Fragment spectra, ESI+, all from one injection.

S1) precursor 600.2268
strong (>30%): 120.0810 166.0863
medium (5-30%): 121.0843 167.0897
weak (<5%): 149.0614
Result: Unknown. RT = 0.6 min

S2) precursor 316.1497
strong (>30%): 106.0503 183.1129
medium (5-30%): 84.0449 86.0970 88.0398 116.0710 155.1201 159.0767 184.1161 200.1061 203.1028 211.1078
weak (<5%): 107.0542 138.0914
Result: The ion is C13H22N3O6+. RT = 0.6 min

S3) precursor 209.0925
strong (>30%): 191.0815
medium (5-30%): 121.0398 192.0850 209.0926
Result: Ion formula probably C10H13N2O3+. RT = 0.6 min

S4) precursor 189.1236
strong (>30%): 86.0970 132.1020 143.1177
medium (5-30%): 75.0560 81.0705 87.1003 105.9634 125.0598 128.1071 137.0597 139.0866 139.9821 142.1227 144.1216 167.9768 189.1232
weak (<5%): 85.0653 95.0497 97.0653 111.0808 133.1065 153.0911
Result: The ion is C8H17N2O3+. Class: Carboxylic acids and derivatives. RT = 0.7 min

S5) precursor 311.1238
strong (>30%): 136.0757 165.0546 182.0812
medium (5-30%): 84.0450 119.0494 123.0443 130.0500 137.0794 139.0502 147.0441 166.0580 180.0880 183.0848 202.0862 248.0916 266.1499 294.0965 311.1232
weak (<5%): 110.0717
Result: [M+H]+, C14H18N2O6, NC(CCC(O)=NC(Cc1ccc(O)cc1)C(=O)O)C(=O)O, Glutamyltyrosine [level 2]. Class: Organic acids and derivatives > Carboxylic acids and derivatives. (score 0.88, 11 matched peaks). RT = 0.7 min

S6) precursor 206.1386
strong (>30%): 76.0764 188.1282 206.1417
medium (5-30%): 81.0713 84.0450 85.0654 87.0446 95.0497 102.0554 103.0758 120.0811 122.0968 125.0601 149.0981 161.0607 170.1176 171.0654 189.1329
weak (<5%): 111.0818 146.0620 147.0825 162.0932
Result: No confident match or formula. RT = 0.7 min

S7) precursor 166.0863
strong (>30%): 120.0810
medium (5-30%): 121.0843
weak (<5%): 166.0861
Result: The ion is C9H12NO2+. Class: Carboxylic acids and derivatives. RT = 0.7 min

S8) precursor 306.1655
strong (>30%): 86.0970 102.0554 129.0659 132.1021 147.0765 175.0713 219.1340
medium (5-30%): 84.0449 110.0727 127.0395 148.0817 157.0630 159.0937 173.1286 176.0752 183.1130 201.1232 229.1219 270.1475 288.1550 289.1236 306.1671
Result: Likely formula C12H23N3O6 ([M+H]+, ion C12H24N3O6+). Class: Polypeptides. RT = 0.7 min.
Structure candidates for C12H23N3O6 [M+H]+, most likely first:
Ser-Ser-Leu, CC(C)CC(NC(=O)C(CO)NC(=O)C(N)CO)C(=O)O, p=49%
Ser-Ser-Ile, CCC(C)C(NC(=O)C(CO)NC(=O)C(N)CO)C(=O)O, p=10%
not listed, p=41%

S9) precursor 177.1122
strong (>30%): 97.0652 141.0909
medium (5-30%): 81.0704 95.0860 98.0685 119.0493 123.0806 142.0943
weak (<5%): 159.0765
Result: Likely formula C8H16O4 ([M+H]+, ion C8H17O4+). RT = 0.8 min.
Structure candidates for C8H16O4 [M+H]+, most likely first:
CC(O)C1(O)CCC(O)OC1C (in silico), p=18%
2,3-Dihydropyrenophorolic acid, CC(O)CCC(O)CCC(=O)O, p=4%
not listed, p=78%

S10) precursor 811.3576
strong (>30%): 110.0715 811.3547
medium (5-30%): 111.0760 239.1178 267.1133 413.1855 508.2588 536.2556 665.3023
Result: No annotation. RT = 0.8 min

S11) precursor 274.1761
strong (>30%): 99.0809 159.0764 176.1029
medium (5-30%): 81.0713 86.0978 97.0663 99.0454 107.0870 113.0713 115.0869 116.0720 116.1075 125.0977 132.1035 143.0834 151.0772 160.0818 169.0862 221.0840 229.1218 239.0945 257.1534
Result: Likely formula C12H23N3O4 ([M+H]+, ion C12H24N3O4+). Class: Carboxylic acids and derivatives. RT = 0.9 min

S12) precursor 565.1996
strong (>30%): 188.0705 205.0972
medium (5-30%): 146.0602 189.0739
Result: No confident match or formula. RT = 1.0 min

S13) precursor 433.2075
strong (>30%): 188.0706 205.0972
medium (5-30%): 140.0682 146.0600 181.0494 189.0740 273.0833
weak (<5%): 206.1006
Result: Likely formula C21H28N4O6 ([M+H]+, ion C21H29N4O6+). RT = 1.0 min

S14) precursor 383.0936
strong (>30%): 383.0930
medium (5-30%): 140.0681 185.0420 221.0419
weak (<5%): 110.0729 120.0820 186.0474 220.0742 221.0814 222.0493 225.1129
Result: Likely formula C15H20O10 ([M+Na]+, ion C15H20NaO10+). RT = 1.1 min.
Structure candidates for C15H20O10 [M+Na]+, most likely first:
Benzoic acid + 1O, 2MeO, O-Hex, COc1cc(C(=O)OC2OC(CO)C(O)C(O)C2O)cc(OC)c1O, p=10%
Glucosyringic acid, COc1cc(C(=O)O)cc(OC)c1OC1OC(CO)C(O)C(O)C1O, p=8%
not listed, p=82%

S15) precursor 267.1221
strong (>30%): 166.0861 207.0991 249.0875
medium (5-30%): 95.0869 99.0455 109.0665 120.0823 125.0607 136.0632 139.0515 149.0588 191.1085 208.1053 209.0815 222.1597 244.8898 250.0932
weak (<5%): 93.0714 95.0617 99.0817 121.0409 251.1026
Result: Unassigned. RT = 1.1 min

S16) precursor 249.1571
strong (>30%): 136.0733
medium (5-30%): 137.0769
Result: The ion is C12H22N2NaO2+. RT = 1.1 min

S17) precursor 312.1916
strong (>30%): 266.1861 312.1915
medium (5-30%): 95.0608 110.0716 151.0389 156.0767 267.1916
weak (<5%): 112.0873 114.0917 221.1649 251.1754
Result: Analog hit: a known compound | CCCCCC(C)NC(Cc1cnc[nH]1)C(=O)O | [M+H]+ | delta +58.0055 | +C2H2O2. Ion C15H26N3O4+, neutral C15H25N3O4. The link is tentative. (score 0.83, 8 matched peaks). RT = 1.1 min

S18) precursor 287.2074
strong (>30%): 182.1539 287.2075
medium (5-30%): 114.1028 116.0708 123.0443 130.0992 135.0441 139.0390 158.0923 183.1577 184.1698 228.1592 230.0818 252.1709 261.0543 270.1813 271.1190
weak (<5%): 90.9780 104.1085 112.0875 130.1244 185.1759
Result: Ion formula probably C13H27N4O3+. RT = 1.2 min

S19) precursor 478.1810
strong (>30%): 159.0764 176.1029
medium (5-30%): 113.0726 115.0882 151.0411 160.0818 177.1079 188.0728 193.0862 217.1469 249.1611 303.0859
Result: No annotation. RT = 1.2 min

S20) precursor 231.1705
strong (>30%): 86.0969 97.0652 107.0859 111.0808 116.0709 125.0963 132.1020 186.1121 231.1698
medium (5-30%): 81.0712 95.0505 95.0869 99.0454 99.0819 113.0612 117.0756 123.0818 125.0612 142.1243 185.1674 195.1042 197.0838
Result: Likely formula C11H22N2O3 ([M+H]+, ion C11H23N2O3+). Class: Carboxylic acids and derivatives. RT = 1.2 min

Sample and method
Sample origin: Homo sapiens
Mass spectrometer: Q Exactive
Material: skin swab
Data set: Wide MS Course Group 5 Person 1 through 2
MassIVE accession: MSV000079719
